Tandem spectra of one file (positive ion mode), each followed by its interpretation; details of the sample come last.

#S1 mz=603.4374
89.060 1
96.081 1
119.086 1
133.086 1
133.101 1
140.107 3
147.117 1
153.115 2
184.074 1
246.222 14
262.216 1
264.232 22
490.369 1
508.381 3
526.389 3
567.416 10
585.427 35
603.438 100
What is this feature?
The ion is C35H59N2O6+. It comes off at 420 s.
Annotated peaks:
  m/z 603.438 precursor
  m/z 585.427 C35H57N2O5+ (H2O lost)
  m/z 567.416 C35H55N2O4+ (2 H2O lost)
  m/z 526.389 C33H52NO4+ (C2H7NO2 lost)
  m/z 264.232 C17H30NO+
  m/z 246.222 C17H28N+
  m/z 140.107 C8H14NO+

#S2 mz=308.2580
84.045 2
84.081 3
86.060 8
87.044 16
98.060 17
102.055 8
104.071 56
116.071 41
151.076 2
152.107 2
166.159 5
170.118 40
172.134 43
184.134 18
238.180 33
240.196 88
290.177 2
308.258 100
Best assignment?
The ion is C19H34NO2+. It comes off at 420 s.
Annotated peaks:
  m/z 308.258 precursor
  m/z 240.196 C14H26NO2+ (C5H8 lost)
  m/z 238.180 C14H24NO2+ (C5H10 lost)
  m/z 184.134 C10H18NO2+
  m/z 172.134 C9H18NO2+
  m/z 170.118 C9H16NO2+
  m/z 166.159 C11H20N+
  m/z 116.071 C5H10NO2+
  m/z 104.071 C4H10NO2+
  m/z 102.055 C4H8NO2+
  m/z 98.060 C5H8NO+
  m/z 87.044 C4H7O2+
  m/z 86.060 C4H8NO+

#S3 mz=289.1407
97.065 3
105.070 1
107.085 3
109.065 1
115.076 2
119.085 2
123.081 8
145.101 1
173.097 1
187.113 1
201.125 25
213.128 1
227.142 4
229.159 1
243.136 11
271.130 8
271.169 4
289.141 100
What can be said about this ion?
Likely formula C15H22O4 ([M+Na]+, ion C15H22NaO4+). It comes off at 421 s.
Annotated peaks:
  m/z 289.141 precursor
  m/z 271.130 C15H20NaO3+ (H2O lost)
  m/z 243.136 C14H20NaO2+ (CH2O2 lost)
  m/z 227.142 C14H20NaO+ (CH2O3 lost)
  m/z 213.128 C15H17O+ (H5NaO3 lost)
  m/z 201.125 C12H18NaO+ (C3H4O3 lost)
  m/z 187.113 C13H15O+
  m/z 173.097 C12H13O+
  m/z 145.101 C11H13+
  m/z 123.081 C8H11O+
  m/z 119.085 C9H11+
  m/z 115.076 C6H11O2+
  m/z 109.065 C7H9O+
  m/z 107.085 C8H11+
  m/z 105.070 C8H9+
  m/z 97.065 C6H9O+

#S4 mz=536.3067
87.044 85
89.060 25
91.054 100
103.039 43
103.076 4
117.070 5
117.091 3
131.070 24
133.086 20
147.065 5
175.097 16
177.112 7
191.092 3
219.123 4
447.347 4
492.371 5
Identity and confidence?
Likely formula C25H42O11 ([M+NH4]+, ion C25H46NO11+). Likely class: Benzene and substituted derivatives. It comes off at 423 s.
Ranked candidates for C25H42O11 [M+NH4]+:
  O=C(COCCOCCOCCOCCOCCOCCOCCOCCO)OCc1ccccc1 (in silico) (19%)
  O=C(O)COCCOCCOCCOCCOCCOCCOCCOCCOCc1ccccc1 (4%)
  not listed (77%)
Annotated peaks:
  m/z 177.112 C8H17O4+
  m/z 175.097 C8H15O4+
  m/z 147.065 C6H11O4+
  m/z 133.086 C6H13O3+
  m/z 131.070 C6H11O3+
  m/z 117.070 C9H9+
  m/z 103.039 C4H7O3+
  m/z 91.054 C7H7+
  m/z 89.060 C4H9O2+
  m/z 87.044 C4H7O2+

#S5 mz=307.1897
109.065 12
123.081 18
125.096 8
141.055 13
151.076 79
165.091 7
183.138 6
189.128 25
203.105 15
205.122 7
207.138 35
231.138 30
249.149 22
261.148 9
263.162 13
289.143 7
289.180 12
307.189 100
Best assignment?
The ion is C18H27O4+. It comes off at 424 s.
Annotated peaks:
  m/z 307.189 precursor
  m/z 289.180 C18H25O3+ (H2O lost)
  m/z 249.149 C15H21O3+ (C3H6O lost)
  m/z 231.138 C15H19O2+ (C3H8O2 lost)
  m/z 207.138 C13H19O2+
  m/z 205.122 C13H17O2+
  m/z 189.128 C13H17O+
  m/z 183.138 C11H19O2+
  m/z 165.091 C10H13O2+
  m/z 151.076 C9H11O2+
  m/z 141.055 C7H9O3+
  m/z 125.096 C8H13O+
  m/z 123.081 C8H11O+
  m/z 109.065 C7H9O+

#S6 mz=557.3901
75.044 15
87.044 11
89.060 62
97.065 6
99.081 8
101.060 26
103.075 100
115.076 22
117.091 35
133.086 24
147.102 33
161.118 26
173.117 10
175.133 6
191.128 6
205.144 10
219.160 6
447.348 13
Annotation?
Likely formula C27H56O11 ([M+H]+, ion C27H57O11+). It comes off at 430 s.
Annotated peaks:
  m/z 205.144 C10H21O4+
  m/z 191.128 C9H19O4+
  m/z 175.133 C9H19O3+
  m/z 173.117 C9H17O3+
  m/z 161.118 C8H17O3+
  m/z 147.102 C7H15O3+
  m/z 133.086 C6H13O3+
  m/z 117.091 C6H13O2+
  m/z 115.076 C6H11O2+
  m/z 103.075 C5H11O2+
  m/z 101.060 C5H9O2+
  m/z 99.081 C6H11O+
  m/z 97.065 C6H9O+
  m/z 89.060 C4H9O2+
  m/z 87.044 C4H7O2+
  m/z 75.044 C3H7O2+

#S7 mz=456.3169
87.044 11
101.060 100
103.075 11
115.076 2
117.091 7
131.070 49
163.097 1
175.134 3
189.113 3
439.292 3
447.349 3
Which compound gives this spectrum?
Likely formula C21H42O9 ([M+NH4]+, ion C21H46NO9+). It comes off at 430 s.
Annotated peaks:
  m/z 131.070 C6H11O3+
  m/z 117.091 C6H13O2+
  m/z 103.075 C5H11O2+
  m/z 101.060 C5H9O2+
  m/z 87.044 C4H7O2+

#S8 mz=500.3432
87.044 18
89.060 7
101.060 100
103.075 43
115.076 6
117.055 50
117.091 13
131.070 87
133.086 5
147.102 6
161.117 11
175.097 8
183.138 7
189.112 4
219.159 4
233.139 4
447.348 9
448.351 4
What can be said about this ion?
Likely formula C23H46O10 ([M+NH4]+, ion C23H50NO10+). It comes off at 432 s.
Annotated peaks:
  m/z 219.159 C11H23O4+
  m/z 183.138 C11H19O2+
  m/z 175.097 C8H15O4+
  m/z 161.117 C8H17O3+
  m/z 147.102 C7H15O3+
  m/z 133.086 C6H13O3+
  m/z 131.070 C6H11O3+
  m/z 117.091 C6H13O2+
  m/z 117.055 C5H9O3+
  m/z 115.076 C6H11O2+
  m/z 103.075 C5H11O2+
  m/z 101.060 C5H9O2+
  m/z 89.060 C4H9O2+
  m/z 87.044 C4H7O2+

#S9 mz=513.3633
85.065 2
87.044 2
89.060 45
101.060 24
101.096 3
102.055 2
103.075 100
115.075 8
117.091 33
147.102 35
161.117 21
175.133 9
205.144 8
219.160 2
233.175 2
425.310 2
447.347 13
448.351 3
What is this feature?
Likely formula C25H52O10 ([M+H]+, ion C25H53O10+). It comes off at 433 s.
Annotated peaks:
  m/z 205.144 C10H21O4+
  m/z 175.133 C9H19O3+
  m/z 161.117 C8H17O3+
  m/z 147.102 C7H15O3+
  m/z 117.091 C6H13O2+
  m/z 115.075 C6H11O2+
  m/z 103.075 C5H11O2+
  m/z 101.060 C5H9O2+
  m/z 89.060 C4H9O2+

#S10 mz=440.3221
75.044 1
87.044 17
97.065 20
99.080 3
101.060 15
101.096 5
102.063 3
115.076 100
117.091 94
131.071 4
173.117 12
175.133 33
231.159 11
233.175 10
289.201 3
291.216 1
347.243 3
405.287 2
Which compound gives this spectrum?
Likely formula C21H42O8 ([M+NH4]+, ion C21H46NO8+). It comes off at 435 s.
Ranked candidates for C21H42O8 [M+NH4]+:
  CC(O)COC(C)COC(C)COC(C)COC(C)COC(C)COCC1CO1 (in silico) (13%)
  not listed (87%)
Annotated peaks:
  m/z 233.175 C12H25O4+
  m/z 231.159 C12H23O4+
  m/z 175.133 C9H19O3+
  m/z 173.117 C9H17O3+
  m/z 117.091 C6H13O2+
  m/z 115.076 C6H11O2+
  m/z 101.096 C6H13O+
  m/z 101.060 C5H9O2+
  m/z 97.065 C6H9O+
  m/z 87.044 C4H7O2+

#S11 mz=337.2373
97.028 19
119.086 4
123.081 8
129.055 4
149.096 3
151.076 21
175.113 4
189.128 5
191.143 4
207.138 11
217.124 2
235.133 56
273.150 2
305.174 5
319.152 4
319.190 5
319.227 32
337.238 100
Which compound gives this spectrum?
The ion is C20H33O4+. It comes off at 442 s.
Annotated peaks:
  m/z 337.238 precursor
  m/z 319.227 C20H31O3+ (H2O lost)
  m/z 235.133 C14H19O3+
  m/z 207.138 C13H19O2+
  m/z 191.143 C13H19O+
  m/z 189.128 C13H17O+
  m/z 175.113 C12H15O+
  m/z 151.076 C9H11O2+
  m/z 149.096 C10H13O+
  m/z 129.055 C6H9O3+
  m/z 123.081 C8H11O+
  m/z 119.086 C9H11+
  m/z 97.028 C5H5O2+

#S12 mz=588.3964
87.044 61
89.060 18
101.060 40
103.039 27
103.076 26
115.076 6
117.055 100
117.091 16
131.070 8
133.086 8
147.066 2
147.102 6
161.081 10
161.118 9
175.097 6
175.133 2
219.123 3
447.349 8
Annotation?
Likely formula C27H54O12 ([M+NH4]+, ion C27H58NO12+). It comes off at 445 s.
Ranked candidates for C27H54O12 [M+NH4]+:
  CCOCCOCCOCCOCCOCCOCCOCCOCCOCCOCCC(=O)OC(C)(C)C (4%)
  CCCCCCOCCOCCOCCOCCOCCOCCOCCOCCOCCOCC(=O)OC (4%)
  CCC(C)COCCOCCOCCOCCOCCOCCOCCOCCOCCOCCC(=O)OC (3%)
  CCCCOCCOCCOCCOCCOCCOCCOCCOCCOCCOCCC(=O)OCC (3%)
  not listed (86%)
Annotated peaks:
  m/z 175.097 C8H15O4+
  m/z 161.118 C8H17O3+
  m/z 161.081 C7H13O4+
  m/z 147.102 C7H15O3+
  m/z 133.086 C6H13O3+
  m/z 131.070 C6H11O3+
  m/z 117.091 C6H13O2+
  m/z 117.055 C5H9O3+
  m/z 115.076 C6H11O2+
  m/z 103.076 C5H11O2+
  m/z 103.039 C4H7O3+
  m/z 101.060 C5H9O2+
  m/z 89.060 C4H9O2+
  m/z 87.044 C4H7O2+

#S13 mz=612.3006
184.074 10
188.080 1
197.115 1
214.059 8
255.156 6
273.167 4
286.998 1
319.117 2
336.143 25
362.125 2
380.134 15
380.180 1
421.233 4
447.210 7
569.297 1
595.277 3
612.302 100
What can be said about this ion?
No confident match or formula. It comes off at 447 s.

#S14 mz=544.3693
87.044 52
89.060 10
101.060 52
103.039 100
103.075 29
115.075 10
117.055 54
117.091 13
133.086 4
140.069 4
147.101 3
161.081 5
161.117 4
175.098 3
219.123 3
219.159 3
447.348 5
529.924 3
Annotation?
Likely formula C25H50O11 ([M+NH4]+, ion C25H54NO11+). It comes off at 449 s.
Ranked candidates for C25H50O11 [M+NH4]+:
  CCC(C)COCCOCCOCCOCCOCCOCCOCCOCCOCCC(=O)OC (16%)
  CCCCOCCOCCOCCOCCOCCOCCOCCOCCOCCC(=O)OCC (9%)
  CCCCCOCCOCCOCCOCCOCCOCCOCCOCCOCCC(=O)OC (3%)
  not listed (72%)
Annotated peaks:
  m/z 161.117 C8H17O3+
  m/z 161.081 C7H13O4+
  m/z 117.091 C6H13O2+
  m/z 117.055 C5H9O3+
  m/z 115.075 C6H11O2+
  m/z 103.075 C5H11O2+
  m/z 103.039 C4H7O3+
  m/z 101.060 C5H9O2+
  m/z 89.060 C4H9O2+
  m/z 87.044 C4H7O2+

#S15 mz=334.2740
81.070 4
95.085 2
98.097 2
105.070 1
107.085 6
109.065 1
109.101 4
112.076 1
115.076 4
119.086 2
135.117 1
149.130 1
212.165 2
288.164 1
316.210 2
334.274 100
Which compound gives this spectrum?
The ion is C21H36NO2+. It comes off at 450 s.
Annotated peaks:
  m/z 334.274 precursor
  m/z 212.165 C12H22NO2+
  m/z 135.117 C10H15+
  m/z 119.086 C9H11+
  m/z 115.076 C6H11O2+
  m/z 112.076 C6H10NO+
  m/z 109.101 C8H13+
  m/z 109.065 C7H9O+
  m/z 107.085 C8H11+
  m/z 105.070 C8H9+
  m/z 98.097 C6H12N+
  m/z 95.085 C7H11+
  m/z 81.070 C6H9+

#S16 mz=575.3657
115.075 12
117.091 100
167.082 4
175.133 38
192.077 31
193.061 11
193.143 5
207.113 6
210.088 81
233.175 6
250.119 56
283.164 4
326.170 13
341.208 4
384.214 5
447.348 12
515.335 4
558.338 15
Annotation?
Precursor ion composition C27H51N4O9+; no structure assigned. It comes off at 454 s.
Annotated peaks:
  m/z 558.338 C27H48N3O9+ (NH3 lost)
  m/z 515.335 C26H47N2O8+ (CH4N2O lost)
  m/z 384.214 C18H30N3O6+
  m/z 341.208 C17H29N2O5+
  m/z 250.119 C12H16N3O3+
  m/z 233.175 C12H25O4+
  m/z 210.088 C9H12N3O3+
  m/z 207.113 C11H15N2O2+
  m/z 193.143 C9H21O4+
  m/z 193.061 C9H9N2O3+
  m/z 192.077 C9H10N3O2+
  m/z 175.133 C9H19O3+
  m/z 117.091 C6H13O2+
  m/z 115.075 C6H11O2+

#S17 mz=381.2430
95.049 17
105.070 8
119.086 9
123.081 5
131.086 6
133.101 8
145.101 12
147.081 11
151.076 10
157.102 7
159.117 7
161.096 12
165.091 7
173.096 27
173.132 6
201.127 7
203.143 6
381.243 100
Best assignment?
The ion is C25H33O3+. It comes off at 455 s.
Annotated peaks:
  m/z 381.243 precursor
  m/z 203.143 C14H19O+
  m/z 201.127 C14H17O+
  m/z 173.132 C13H17+
  m/z 173.096 C12H13O+
  m/z 165.091 C10H13O2+
  m/z 161.096 C11H13O+
  m/z 159.117 C12H15+
  m/z 157.102 C12H13+
  m/z 151.076 C9H11O2+
  m/z 147.081 C10H11O+
  m/z 145.101 C11H13+
  m/z 133.101 C10H13+
  m/z 131.086 C10H11+
  m/z 123.081 C8H11O+
  m/z 119.086 C9H11+
  m/z 105.070 C8H9+
  m/z 95.049 C6H7O+

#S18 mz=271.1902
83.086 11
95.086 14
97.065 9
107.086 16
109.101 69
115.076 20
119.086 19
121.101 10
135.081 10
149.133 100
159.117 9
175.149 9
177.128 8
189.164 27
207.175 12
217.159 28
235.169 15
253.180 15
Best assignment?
Likely formula C15H26O4 ([M+H]+, ion C15H27O4+). It comes off at 461 s.
Annotated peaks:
  m/z 253.180 C15H25O3+ (H2O lost)
  m/z 235.169 C15H23O2+ (2 H2O lost)
  m/z 217.159 C15H21O+ (3 H2O lost)
  m/z 207.175 C14H23O+ (CH2O2 + H2O lost)
  m/z 189.164 C14H21+ (CH6O4 lost)
  m/z 177.128 C12H17O+ (C3H10O3 lost)
  m/z 175.149 C13H19+ (C2H8O4 lost)
  m/z 159.117 C12H15+
  m/z 149.133 C11H17+
  m/z 135.081 C9H11O+
  m/z 121.101 C9H13+
  m/z 119.086 C9H11+
  m/z 115.076 C6H11O2+
  m/z 109.101 C8H13+
  m/z 107.086 C8H11+
  m/z 97.065 C6H9O+
  m/z 95.086 C7H11+
  m/z 83.086 C6H11+

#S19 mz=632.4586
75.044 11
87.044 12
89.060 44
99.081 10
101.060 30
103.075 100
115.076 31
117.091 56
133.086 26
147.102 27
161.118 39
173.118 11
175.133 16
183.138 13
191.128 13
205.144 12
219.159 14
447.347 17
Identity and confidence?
Likely formula C30H62O12 ([M+NH4]+, ion C30H66NO12+). It comes off at 463 s.
Annotated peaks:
  m/z 219.159 C11H23O4+
  m/z 205.144 C10H21O4+
  m/z 191.128 C9H19O4+
  m/z 183.138 C11H19O2+
  m/z 175.133 C9H19O3+
  m/z 173.118 C9H17O3+
  m/z 161.118 C8H17O3+
  m/z 147.102 C7H15O3+
  m/z 133.086 C6H13O3+
  m/z 117.091 C6H13O2+
  m/z 115.076 C6H11O2+
  m/z 103.075 C5H11O2+
  m/z 101.060 C5H9O2+
  m/z 99.081 C6H11O+
  m/z 89.060 C4H9O2+
  m/z 87.044 C4H7O2+
  m/z 75.044 C3H7O2+

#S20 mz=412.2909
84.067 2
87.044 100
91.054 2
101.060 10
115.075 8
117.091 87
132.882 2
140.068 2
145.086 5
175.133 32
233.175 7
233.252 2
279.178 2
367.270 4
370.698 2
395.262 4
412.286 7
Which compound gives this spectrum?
Likely formula C19H38O8 ([M+NH4]+, ion C19H42NO8+). It comes off at 464 s.
Ranked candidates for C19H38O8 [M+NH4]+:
  CC(O)COC(C)COC(C)COC(C)COC(C)COC(C)COC=O (in silico) (14%)
  CC(COC(C)COC(C)COC(C)COC(C)COC(C)CO)OC=O (in silico) (6%)
  not listed (80%)
Annotated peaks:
  m/z 412.286 precursor
  m/z 233.175 C12H25O4+
  m/z 175.133 C9H19O3+
  m/z 145.086 C7H13O3+
  m/z 117.091 C6H13O2+
  m/z 115.075 C6H11O2+
  m/z 101.060 C5H9O2+
  m/z 87.044 C4H7O2+

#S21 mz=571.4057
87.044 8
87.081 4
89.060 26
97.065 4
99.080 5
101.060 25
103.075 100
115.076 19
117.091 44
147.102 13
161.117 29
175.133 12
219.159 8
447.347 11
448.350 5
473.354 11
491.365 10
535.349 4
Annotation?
Likely formula C28H58O11 ([M+H]+, ion C28H59O11+). It comes off at 465 s.
Ranked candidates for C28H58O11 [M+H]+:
  COCC(O)COC(C)COC(C)COC(C)COC(C)COC(C)COC(C)COC(C)COC(C)CO (9%)
  CC(CO)OCC(C)OCC(C)OCC(C)OCC(C)OCC(C)OCC(C)OCC(C)OCCOCCO (in silico) (4%)
  not listed (87%)
Annotated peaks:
  m/z 219.159 C11H23O4+
  m/z 175.133 C9H19O3+
  m/z 161.117 C8H17O3+
  m/z 147.102 C7H15O3+
  m/z 117.091 C6H13O2+
  m/z 115.076 C6H11O2+
  m/z 103.075 C5H11O2+
  m/z 101.060 C5H9O2+
  m/z 99.080 C6H11O+
  m/z 97.065 C6H9O+
  m/z 89.060 C4H9O2+
  m/z 87.081 C5H11O+
  m/z 87.044 C4H7O2+

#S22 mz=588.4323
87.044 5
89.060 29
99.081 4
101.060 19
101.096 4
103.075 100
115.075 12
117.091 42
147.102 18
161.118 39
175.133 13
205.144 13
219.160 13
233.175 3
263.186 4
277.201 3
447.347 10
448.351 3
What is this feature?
Likely formula C28H58O11 ([M+NH4]+, ion C28H62NO11+). It comes off at 468 s.
Annotated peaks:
  m/z 219.160 C11H23O4+
  m/z 205.144 C10H21O4+
  m/z 175.133 C9H19O3+
  m/z 161.118 C8H17O3+
  m/z 147.102 C7H15O3+
  m/z 117.091 C6H13O2+
  m/z 115.075 C6H11O2+
  m/z 103.075 C5H11O2+
  m/z 101.060 C5H9O2+
  m/z 89.060 C4H9O2+
  m/z 87.044 C4H7O2+

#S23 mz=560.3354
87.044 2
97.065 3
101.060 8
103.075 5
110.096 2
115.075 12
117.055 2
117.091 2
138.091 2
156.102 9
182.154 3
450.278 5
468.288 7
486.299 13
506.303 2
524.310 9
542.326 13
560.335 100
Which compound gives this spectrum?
Formula only (level 4): C28H50NO8P, [M+H]+. It comes off at 468 s.
Annotated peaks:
  m/z 560.335 precursor
  m/z 542.326 C28H49NO7P+ (H2O lost)
  m/z 506.303 C28H45NO5P+ (3 H2O lost)
  m/z 486.299 C25H45NO6P+ (C3H6O2 lost)
  m/z 468.288 C25H43NO5P+ (C3H8O3 lost)
  m/z 450.278 C25H41NO4P+
  m/z 182.154 C11H20NO+
  m/z 156.102 C8H14NO2+
  m/z 138.091 C8H12NO+
  m/z 117.091 C6H13O2+
  m/z 117.055 C5H9O3+
  m/z 115.075 C6H11O2+
  m/z 110.096 C7H12N+
  m/z 103.075 C5H11O2+
  m/z 101.060 C5H9O2+
  m/z 97.065 C6H9O+
  m/z 87.044 C4H7O2+

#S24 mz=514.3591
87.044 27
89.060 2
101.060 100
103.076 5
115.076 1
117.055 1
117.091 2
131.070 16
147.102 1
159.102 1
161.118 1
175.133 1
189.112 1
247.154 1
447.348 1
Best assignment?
Likely formula C24H48O10 ([M+NH4]+, ion C24H52NO10+). It comes off at 478 s.
Annotated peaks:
  m/z 131.070 C6H11O3+
  m/z 103.076 C5H11O2+
  m/z 101.060 C5H9O2+
  m/z 87.044 C4H7O2+

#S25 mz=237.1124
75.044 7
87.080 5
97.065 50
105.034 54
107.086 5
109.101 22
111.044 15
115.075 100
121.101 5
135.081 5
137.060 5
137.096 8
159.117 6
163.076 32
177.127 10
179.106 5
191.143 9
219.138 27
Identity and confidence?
Likely formula C13H16O4 ([M+H]+, ion C13H17O4+). It comes off at 480 s.
Annotated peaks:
  m/z 179.106 C11H15O2+ (C2H2O2 lost)
  m/z 163.076 C10H11O2+ (C3H6O2 lost)
  m/z 159.117 C12H15+ (CH2O4 lost)
  m/z 137.096 C9H13O+
  m/z 137.060 C8H9O2+
  m/z 135.081 C9H11O+
  m/z 121.101 C9H13+
  m/z 115.075 C6H11O2+
  m/z 111.044 C6H7O2+
  m/z 109.101 C8H13+
  m/z 107.086 C8H11+
  m/z 105.034 C7H5O+
  m/z 97.065 C6H9O+
  m/z 87.080 C5H11O+
  m/z 75.044 C3H7O2+

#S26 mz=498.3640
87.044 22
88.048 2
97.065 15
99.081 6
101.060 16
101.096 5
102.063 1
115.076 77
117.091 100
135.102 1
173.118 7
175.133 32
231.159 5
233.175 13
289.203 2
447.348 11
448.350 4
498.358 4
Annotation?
Likely formula C24H48O9 ([M+NH4]+, ion C24H52NO9+). It comes off at 482 s.
Annotated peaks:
  m/z 233.175 C12H25O4+
  m/z 231.159 C12H23O4+
  m/z 175.133 C9H19O3+
  m/z 173.118 C9H17O3+
  m/z 117.091 C6H13O2+
  m/z 115.076 C6H11O2+
  m/z 101.096 C6H13O+
  m/z 101.060 C5H9O2+
  m/z 99.081 C6H11O+
  m/z 97.065 C6H9O+
  m/z 87.044 C4H7O2+

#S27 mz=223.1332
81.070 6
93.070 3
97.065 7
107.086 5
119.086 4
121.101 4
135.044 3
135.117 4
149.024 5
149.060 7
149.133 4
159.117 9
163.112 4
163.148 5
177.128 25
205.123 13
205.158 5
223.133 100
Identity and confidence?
Likely formula C13H18O3 ([M+H]+, ion C13H19O3+). It comes off at 485 s.
Annotated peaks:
  m/z 223.133 precursor
  m/z 205.123 C13H17O2+ (H2O lost)
  m/z 177.128 C12H17O+ (CH2O2 lost)
  m/z 163.112 C11H15O+ (C2H4O2 lost)
  m/z 159.117 C12H15+ (CH2O2 + H2O lost)
  m/z 149.133 C11H17+ (C2H2O3 lost)
  m/z 149.060 C9H9O2+ (C4H10O lost)
  m/z 135.117 C10H15+ (C3H4O3 lost)
  m/z 135.044 C8H7O2+ (C5H12O lost)
  m/z 121.101 C9H13+
  m/z 119.086 C9H11+
  m/z 107.086 C8H11+
  m/z 97.065 C6H9O+
  m/z 93.070 C7H9+
  m/z 81.070 C6H9+

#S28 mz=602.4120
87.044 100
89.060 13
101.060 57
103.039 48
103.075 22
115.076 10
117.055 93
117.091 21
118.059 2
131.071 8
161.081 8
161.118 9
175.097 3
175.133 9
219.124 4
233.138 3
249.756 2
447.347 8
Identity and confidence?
Likely formula C28H56O12 ([M+NH4]+, ion C28H60NO12+). It comes off at 485 s.
Annotated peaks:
  m/z 175.133 C9H19O3+
  m/z 161.118 C8H17O3+
  m/z 161.081 C7H13O4+
  m/z 131.071 C6H11O3+
  m/z 117.091 C6H13O2+
  m/z 117.055 C5H9O3+
  m/z 115.076 C6H11O2+
  m/z 103.075 C5H11O2+
  m/z 103.039 C4H7O3+
  m/z 101.060 C5H9O2+
  m/z 89.060 C4H9O2+
  m/z 87.044 C4H7O2+

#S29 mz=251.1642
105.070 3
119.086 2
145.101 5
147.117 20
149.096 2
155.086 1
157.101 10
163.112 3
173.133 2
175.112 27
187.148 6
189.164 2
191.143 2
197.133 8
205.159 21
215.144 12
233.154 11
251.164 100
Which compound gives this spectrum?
Level 3: related to the [M+H]+ ion of parthenolide, C=C1C(=O)OC2C1CCC(C)=CCCC1(C)OC21, with +H2 (+2.0157 Da). (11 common, 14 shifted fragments) That gives C15H22O3 ([M+H]+). The formula is firmer than the structure. It comes off at 499 s.
Annotated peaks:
  m/z 251.164 precursor
  m/z 233.154 C15H21O2+ (H2O lost)
  m/z 215.144 C15H19O+ (2 H2O lost)
  m/z 205.159 C14H21O+ (CH2O2 lost)
  m/z 197.133 C15H17+ (3 H2O lost)
  m/z 191.143 C13H19O+ (C2H4O2 lost)
  m/z 189.164 C14H21+ (CH2O3 lost)
  m/z 187.148 C14H19+ (CH2O2 + H2O lost)
  m/z 175.112 C12H15O+ (C3H8O2 lost)
  m/z 173.133 C13H17+ (C2H6O3 lost)
  m/z 163.112 C11H15O+ (C4H8O2 lost)
  m/z 157.101 C12H13+ (C3H10O3 lost)
  m/z 149.096 C10H13O+
  m/z 147.117 C11H15+
  m/z 145.101 C11H13+
  m/z 119.086 C9H11+
  m/z 105.070 C8H9+

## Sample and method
Source: Pseudo-nitzschia subpacifica
Mass spectrometer: Q-Exactive
Extract: unfiltered
Material: culture dissolved organic matter
Study: Pseudonitzschia Metabolomes
Keywords: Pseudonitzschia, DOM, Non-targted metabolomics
